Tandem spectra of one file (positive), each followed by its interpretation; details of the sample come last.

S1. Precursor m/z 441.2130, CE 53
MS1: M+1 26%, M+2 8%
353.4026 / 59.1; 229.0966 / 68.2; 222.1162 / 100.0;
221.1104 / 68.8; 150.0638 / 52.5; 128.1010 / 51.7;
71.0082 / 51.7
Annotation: [2M+H]+ of C12H16N2S: Xylazine, Cc1cccc(C)c1NC1=NCCCS1. Another ion of the same compound would help confirm this. Observed at 238 s.
Assigned peaks: 221.1104 C12H17N2S+; 222.1162 C15H14N2+•

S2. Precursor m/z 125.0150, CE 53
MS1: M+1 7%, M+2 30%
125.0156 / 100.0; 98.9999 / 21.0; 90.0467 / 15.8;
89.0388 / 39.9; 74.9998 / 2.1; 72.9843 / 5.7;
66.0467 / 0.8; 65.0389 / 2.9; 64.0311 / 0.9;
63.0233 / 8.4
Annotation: The ion is C7H6Cl+. Observed at 241 s.
Assigned peaks: 63.0233 C5H3+ loss of C2H3Cl; 65.0389 C5H5+ loss of C2HCl; 72.9843 C3H2Cl+ loss of C4H4; 74.9998 C3H4Cl+ loss of C4H2; 89.0388 C7H5+ loss of HCl; 90.0467 C7H6+•; 98.9999 C5H4Cl+ loss of C2H2; 125.0156 C7H6Cl+ (precursor)

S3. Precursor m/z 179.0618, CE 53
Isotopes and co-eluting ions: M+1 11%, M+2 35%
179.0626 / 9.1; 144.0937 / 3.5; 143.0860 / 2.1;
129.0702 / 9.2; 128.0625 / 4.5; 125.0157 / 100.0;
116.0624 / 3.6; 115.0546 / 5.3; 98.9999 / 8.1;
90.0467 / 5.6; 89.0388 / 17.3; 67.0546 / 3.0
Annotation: The ion is C11H12Cl+. Observed at 241 s.
Assigned peaks: 89.0388 C7H5+ loss of C4H7Cl; 98.9999 C5H4Cl+ loss of C6H8; 115.0546 C9H7+ loss of C2H5Cl; 125.0157 C7H6Cl+ loss of C4H6; 129.0702 C10H9+ loss of CH3Cl; 179.0626 C11H12Cl+ (precursor)

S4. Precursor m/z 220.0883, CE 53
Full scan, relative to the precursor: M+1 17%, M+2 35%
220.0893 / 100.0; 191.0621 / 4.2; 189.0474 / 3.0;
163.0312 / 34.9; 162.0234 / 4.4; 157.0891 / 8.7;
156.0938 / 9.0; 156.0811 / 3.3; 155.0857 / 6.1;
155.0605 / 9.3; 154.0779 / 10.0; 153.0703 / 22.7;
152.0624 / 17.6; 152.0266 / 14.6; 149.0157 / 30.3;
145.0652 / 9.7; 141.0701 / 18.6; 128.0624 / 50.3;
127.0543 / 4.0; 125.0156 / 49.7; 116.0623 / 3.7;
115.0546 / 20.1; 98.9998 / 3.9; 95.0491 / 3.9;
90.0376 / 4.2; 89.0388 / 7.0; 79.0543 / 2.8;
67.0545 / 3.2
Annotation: The ion is C13H15ClN+. Likely class: Benzene and substituted derivatives. Observed at 241 s.
Assigned peaks: 67.0545 C5H7+; 79.0543 C6H7+; 89.0388 C7H5+; 98.9998 C5H4Cl+; 115.0546 C9H7+; 125.0156 C7H6Cl+ loss of C6H9N; 127.0543 C10H7+ loss of C3H8ClN; 128.0624 C10H8+•; 141.0701 C11H9+ loss of C2H6ClN; 149.0157 C9H6Cl+ loss of C4H9N; 152.0266 C8H7ClN+ loss of C5H8; 154.0779 C12H10+•; 155.0857 C12H11+ loss of CH4ClN; 156.0938 C12H12+•; 157.0891 C11H11N+•; 163.0312 C10H8Cl+ loss of C3H7N; 189.0474 C12H10Cl+ loss of CH5N; 191.0621 C12H12Cl+ loss of CH3N; 220.0893 C13H15ClN+ (precursor)

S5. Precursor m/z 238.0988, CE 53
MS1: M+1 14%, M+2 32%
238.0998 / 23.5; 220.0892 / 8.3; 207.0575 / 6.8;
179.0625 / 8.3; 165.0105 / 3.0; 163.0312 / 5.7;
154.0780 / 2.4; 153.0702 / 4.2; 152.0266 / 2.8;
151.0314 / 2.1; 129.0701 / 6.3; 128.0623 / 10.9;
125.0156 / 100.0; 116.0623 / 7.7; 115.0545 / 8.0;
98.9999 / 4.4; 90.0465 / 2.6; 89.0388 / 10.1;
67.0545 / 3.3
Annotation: C13H16ClNO, seen as [M+H]+. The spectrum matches Ketamine, CNC1(c2ccccc2Cl)CCCCC1=O (MSI level 2). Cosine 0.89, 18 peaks. Observed at 244 s.
Assigned peaks: 67.0545 C5H7+; 89.0388 C7H5+; 98.9999 C5H4Cl+; 115.0545 C9H7+; 125.0156 C7H6Cl+ chlorobenzyl; 128.0623 C10H8+•; 129.0701 C10H9+; 151.0314 C9H8Cl+ loss of C4H9NO; 152.0266 C8H7ClN+ loss of C5H10O; 163.0312 C10H8Cl+ loss of C3H9NO; 165.0105 C9H6ClO+ loss of C4H11N; 238.0998 C13H17ClNO+ (precursor)

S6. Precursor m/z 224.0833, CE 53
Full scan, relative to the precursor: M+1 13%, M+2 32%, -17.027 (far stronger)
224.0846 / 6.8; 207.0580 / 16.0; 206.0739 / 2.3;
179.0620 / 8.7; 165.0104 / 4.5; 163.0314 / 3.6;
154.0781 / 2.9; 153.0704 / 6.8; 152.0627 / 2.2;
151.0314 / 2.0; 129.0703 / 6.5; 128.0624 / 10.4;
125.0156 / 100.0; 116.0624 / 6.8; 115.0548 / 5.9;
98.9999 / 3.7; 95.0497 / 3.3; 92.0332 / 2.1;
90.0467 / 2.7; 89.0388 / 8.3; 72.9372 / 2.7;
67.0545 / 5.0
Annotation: Formula C12H14ClNO, ion [M+H]+. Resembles Norketamine (NC1(c2ccccc2Cl)CCCCC1=O) but not peak for peak; possibly an isomer. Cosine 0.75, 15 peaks. Observed at 244 s.
Assigned peaks: 67.0545 C5H7+; 95.0497 C6H7O+; 115.0548 C9H7+; 125.0156 C7H6Cl+ loss of C5H9NO; 128.0624 C10H8+•; 129.0703 C10H9+ loss of C2H6ClNO; 151.0314 C9H8Cl+ loss of C3H7NO; 163.0314 C10H8Cl+ loss of C2H7NO; 165.0104 C9H6ClO+ loss of C3H9N; 179.0620 C11H12Cl+ loss of CH3NO; 206.0739 C12H13ClN+ loss of H2O; 207.0580 C12H12ClO+ loss of NH3; 224.0846 C12H15ClNO+ (precursor)

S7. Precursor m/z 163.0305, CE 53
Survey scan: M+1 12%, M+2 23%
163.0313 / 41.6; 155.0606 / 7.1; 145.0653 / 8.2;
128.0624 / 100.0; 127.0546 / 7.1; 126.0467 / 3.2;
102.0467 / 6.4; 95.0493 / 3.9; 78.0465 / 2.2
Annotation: The ion is C10H8Cl+. Possibly formed in the source. Observed at 244 s.
Assigned peaks: 127.0546 C10H7+ loss of HCl; 128.0624 C10H8+•; 163.0313 C10H8Cl+ (precursor)

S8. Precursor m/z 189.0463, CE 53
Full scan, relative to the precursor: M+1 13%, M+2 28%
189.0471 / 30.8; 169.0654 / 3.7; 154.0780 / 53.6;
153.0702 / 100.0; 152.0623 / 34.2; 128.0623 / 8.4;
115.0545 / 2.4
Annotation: The ion is C12H10Cl+. Observed at 247 s.
Assigned peaks: 153.0702 C12H9+ loss of HCl; 154.0780 C12H10+•; 189.0471 C12H10Cl+ (precursor)

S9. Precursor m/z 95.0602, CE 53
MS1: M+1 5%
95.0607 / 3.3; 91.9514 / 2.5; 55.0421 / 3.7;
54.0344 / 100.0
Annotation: The ion is C5H7N2+. Observed at 253 s.
Assigned peaks: 54.0344 C3H4N+ loss of C2H3N; 95.0607 C5H7N2+ (precursor)

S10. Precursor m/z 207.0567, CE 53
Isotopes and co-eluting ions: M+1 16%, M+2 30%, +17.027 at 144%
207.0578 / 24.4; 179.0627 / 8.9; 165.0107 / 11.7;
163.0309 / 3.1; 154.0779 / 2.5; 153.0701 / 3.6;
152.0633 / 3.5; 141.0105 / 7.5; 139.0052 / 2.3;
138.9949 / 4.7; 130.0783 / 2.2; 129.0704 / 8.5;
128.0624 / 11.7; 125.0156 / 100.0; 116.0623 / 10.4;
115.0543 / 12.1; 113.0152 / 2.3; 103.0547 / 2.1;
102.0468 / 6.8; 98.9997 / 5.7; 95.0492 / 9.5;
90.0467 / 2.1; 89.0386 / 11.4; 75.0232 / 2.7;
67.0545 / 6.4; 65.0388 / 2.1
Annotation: The ion is C12H12ClO+. Observed at 260 s.
Assigned peaks: 67.0545 C5H7+; 89.0386 C7H5+; 95.0492 C6H7O+; 98.9997 C5H4Cl+; 115.0543 C9H7+ loss of C3H5ClO; 116.0623 C9H8+•; 125.0156 C7H6Cl+ loss of C5H6O; 128.0624 C10H8+•; 129.0704 C10H9+ loss of C2H3ClO; 138.9949 C7H4ClO+ loss of C5H8; 141.0105 C7H6ClO+ loss of C5H6; 165.0107 C9H6ClO+ loss of C3H6; 179.0627 C11H12Cl+ loss of CO; 207.0578 C12H12ClO+ (precursor)

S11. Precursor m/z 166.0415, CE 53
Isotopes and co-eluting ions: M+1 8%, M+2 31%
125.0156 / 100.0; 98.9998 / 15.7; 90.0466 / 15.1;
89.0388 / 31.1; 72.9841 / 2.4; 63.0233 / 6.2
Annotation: The ion is C9H9ClN+. Likely class: Benzene and substituted derivatives. Observed at 260 s.
Assigned peaks: 63.0233 C5H3+; 89.0388 C7H5+ loss of C2H4ClN; 90.0466 C7H6+•; 98.9998 C5H4Cl+ loss of C4H5N; 125.0156 C7H6Cl+ loss of C2H3N

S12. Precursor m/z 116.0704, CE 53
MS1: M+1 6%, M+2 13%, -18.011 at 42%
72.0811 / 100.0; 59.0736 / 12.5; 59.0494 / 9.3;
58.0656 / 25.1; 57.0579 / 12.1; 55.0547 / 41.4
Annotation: The ion is C5H10NO2+. Observed at 261 s.
Assigned peaks: 55.0547 C4H7+ loss of CH3NO2; 58.0656 C3H8N+ loss of C2H2O2; 59.0494 C3H7O+ loss of C2H3NO; 72.0811 C4H10N+ loss of CO2

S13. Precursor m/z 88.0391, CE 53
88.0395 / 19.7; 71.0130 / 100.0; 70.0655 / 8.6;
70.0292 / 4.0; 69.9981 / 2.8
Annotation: The ion is C3H6NO2+. Observed at 261 s.
Assigned peaks: 71.0130 C3H3O2+ loss of NH3; 88.0395 C3H6NO2+ (precursor)

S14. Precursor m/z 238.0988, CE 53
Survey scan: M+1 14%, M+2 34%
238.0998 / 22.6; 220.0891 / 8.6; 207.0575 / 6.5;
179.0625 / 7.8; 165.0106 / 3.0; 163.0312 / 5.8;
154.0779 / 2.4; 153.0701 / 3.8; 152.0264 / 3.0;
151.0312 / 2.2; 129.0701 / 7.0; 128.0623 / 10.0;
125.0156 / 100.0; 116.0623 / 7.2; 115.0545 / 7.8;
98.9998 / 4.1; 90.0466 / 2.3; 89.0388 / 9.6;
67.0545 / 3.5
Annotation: [M+H]+, C13H16ClNO, CNC1(c2ccccc2Cl)CCCCC1=O, Ketamine [level 2]. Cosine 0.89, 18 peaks. Observed at 266 s.
Assigned peaks: 67.0545 C5H7+; 89.0388 C7H5+; 98.9998 C5H4Cl+; 115.0545 C9H7+; 125.0156 C7H6Cl+ chlorobenzyl; 129.0701 C10H9+; 151.0312 C9H8Cl+ loss of C4H9NO; 152.0264 C8H7ClN+ loss of C5H10O; 163.0312 C10H8Cl+ loss of C3H9NO; 165.0106 C9H6ClO+ loss of C4H11N; 238.0998 C13H17ClNO+ (precursor)

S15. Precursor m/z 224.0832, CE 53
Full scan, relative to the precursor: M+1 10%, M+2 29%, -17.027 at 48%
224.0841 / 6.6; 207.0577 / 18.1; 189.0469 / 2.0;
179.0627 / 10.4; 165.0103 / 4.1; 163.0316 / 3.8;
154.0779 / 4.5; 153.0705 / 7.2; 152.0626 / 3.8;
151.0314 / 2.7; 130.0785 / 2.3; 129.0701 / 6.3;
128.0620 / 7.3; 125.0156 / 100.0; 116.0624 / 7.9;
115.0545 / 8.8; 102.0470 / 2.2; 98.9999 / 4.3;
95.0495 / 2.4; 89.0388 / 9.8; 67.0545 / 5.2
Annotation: [M+H]+ of C12H14ClNO. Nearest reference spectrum Norketamine, C1CCC(N)(c2ccccc2Cl)C(=O)C1; the fit is partial, so an isomer is as likely. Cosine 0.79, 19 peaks. Observed at 267 s.
Assigned peaks: 67.0545 C5H7+; 95.0495 C6H7O+; 115.0545 C9H7+; 125.0156 C7H6Cl+ loss of C5H9NO; 129.0701 C10H9+ loss of C2H6ClNO; 151.0314 C9H8Cl+ loss of C3H7NO; 163.0316 C10H8Cl+ loss of C2H7NO; 165.0103 C9H6ClO+ loss of C3H9N; 179.0627 C11H12Cl+ loss of CH3NO; 189.0469 C12H10Cl+ loss of H2O + NH3; 207.0577 C12H12ClO+ loss of NH3; 224.0841 C12H15ClNO+ (precursor)

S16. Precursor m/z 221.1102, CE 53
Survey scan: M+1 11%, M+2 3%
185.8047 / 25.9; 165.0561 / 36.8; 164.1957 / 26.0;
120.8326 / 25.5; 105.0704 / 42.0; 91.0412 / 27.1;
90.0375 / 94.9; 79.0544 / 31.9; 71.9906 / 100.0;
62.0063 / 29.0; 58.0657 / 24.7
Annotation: The ion is C12H17N2S+. Likely class: Benzene and substituted derivatives. Observed at 267 s.
Assigned peaks: 58.0657 C3H8N+; 62.0063 CH4NS+; 71.9906 C2H2NS+; 79.0544 C6H7+; 90.0375 C3H8NS+; 105.0704 C8H9+

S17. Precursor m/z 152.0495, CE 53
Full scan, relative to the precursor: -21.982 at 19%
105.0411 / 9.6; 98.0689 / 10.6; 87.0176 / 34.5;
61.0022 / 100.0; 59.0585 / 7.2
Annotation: No annotation. Observed at 267 s.

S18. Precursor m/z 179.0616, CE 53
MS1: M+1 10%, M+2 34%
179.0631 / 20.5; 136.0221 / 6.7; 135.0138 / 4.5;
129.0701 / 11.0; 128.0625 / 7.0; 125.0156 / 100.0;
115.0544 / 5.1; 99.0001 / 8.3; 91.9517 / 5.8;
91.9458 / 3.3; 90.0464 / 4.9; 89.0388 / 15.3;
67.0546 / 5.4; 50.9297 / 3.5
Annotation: The ion is C11H12Cl+. Likely class: Benzene and substituted derivatives. Possibly formed in the source. Observed at 270 s.
Assigned peaks: 67.0546 C5H7+; 89.0388 C7H5+ loss of C4H7Cl; 99.0001 C5H4Cl+ loss of C6H8; 115.0544 C9H7+ loss of C2H5Cl; 125.0156 C7H6Cl+ loss of C4H6; 129.0701 C10H9+ loss of CH3Cl; 179.0631 C11H12Cl+ (precursor)

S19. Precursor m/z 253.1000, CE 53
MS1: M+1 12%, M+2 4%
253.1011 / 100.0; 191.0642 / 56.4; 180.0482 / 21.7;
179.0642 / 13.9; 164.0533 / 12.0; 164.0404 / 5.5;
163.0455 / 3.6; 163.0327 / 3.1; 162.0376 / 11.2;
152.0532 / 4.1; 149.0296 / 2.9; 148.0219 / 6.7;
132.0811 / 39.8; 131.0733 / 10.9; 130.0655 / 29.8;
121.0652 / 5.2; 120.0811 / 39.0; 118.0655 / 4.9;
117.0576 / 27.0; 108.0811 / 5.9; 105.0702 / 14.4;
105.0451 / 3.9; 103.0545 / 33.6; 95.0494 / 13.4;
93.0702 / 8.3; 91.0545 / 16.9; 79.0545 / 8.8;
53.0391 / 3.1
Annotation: C12H17N2O2S+; most likely C12H16N2O2S as [M+H]+. No structure assigned. Observed at 273 s.
Assigned peaks: 53.0391 C4H5+; 79.0545 C6H7+; 91.0545 C7H7+; 93.0702 C7H9+; 95.0494 C6H7O+; 103.0545 C8H7+; 105.0451 C6H5N2+; 105.0702 C8H9+; 108.0811 C7H10N+; 117.0576 C8H7N+•; 118.0655 C8H8N+; 120.0811 C8H10N+; 121.0652 C8H9O+; 130.0655 C9H8N+; 131.0733 C9H9N+•; 132.0811 C9H10N+; 148.0219 C8H6NS+; 152.0532 C8H10NS+; 162.0376 C9H8NS+ loss of C3H9NO2; 163.0327 C8H7N2S+ loss of C4H10O2; 164.0533 C9H10NS+ loss of C3H7NO2; 179.0642 C9H11N2S+ loss of C3H6O2; 180.0482 C9H10NOS+ loss of C3H7NO; 191.0642 C10H11N2S+ loss of C2H6O2; 253.1011 C12H17N2O2S+ (precursor)

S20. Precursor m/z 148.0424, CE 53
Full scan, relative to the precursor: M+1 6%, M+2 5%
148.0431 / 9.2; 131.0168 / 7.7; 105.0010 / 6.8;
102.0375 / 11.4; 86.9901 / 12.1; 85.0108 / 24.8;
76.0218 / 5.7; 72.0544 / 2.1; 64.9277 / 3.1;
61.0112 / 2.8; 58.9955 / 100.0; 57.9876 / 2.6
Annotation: The ion is C5H10NO2S+. Likely class: Carboxylic acids and derivatives. Observed at 273 s.
Assigned peaks: 58.9955 C2H3S+ loss of C3H7NO2; 76.0218 C2H6NS+ loss of C3H4O2; 85.0108 C4H5S+ loss of CH5NO2; 86.9901 C3H3OS+ loss of C2H7NO; 102.0375 C4H8NS+ loss of CH2O2; 105.0010 C3H5O2S+ loss of C2H5N; 131.0168 C5H7O2S+ loss of NH3; 148.0431 C5H10NO2S+ (precursor)

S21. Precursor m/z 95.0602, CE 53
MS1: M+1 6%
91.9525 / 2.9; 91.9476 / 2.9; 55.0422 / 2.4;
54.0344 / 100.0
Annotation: The ion is C5H7N2+. Possibly formed in the source. Observed at 276 s.
Assigned peaks: 54.0344 C3H4N+ loss of C2H3N

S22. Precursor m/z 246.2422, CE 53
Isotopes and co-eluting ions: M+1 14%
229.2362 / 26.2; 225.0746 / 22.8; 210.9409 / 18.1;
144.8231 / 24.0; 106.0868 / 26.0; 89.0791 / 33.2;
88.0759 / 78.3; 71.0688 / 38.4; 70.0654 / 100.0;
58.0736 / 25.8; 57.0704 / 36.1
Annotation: The ion is C14H32NO2+. Observed at 277 s.
Assigned peaks: 57.0704 C4H9+; 70.0654 C4H8N+; 88.0759 C4H10NO+; 106.0868 C4H12NO2+
Chance of each structure: Myristic acid, CCCCCCCCCCCCCC(=O)O as [M+NH4]+ 0.30; 2-[decyl(2-hydroxyethyl)amino]ethanol, CCCCCCCCCCN(CCO)CCO as [M+H]+ 0.25; other 0.45

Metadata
Organism: Rattus norvegicus
Mass spectrometer: Thermo Q Exactive Orbitrap
Sample: treatment: vehicle (saline); health: control (group housed); material: serum; time: 3 weeks treatment; group: Control; chromatography: HILIC; SeQuant ZIC-HILIC (150 x 2.1mm,5um)
Data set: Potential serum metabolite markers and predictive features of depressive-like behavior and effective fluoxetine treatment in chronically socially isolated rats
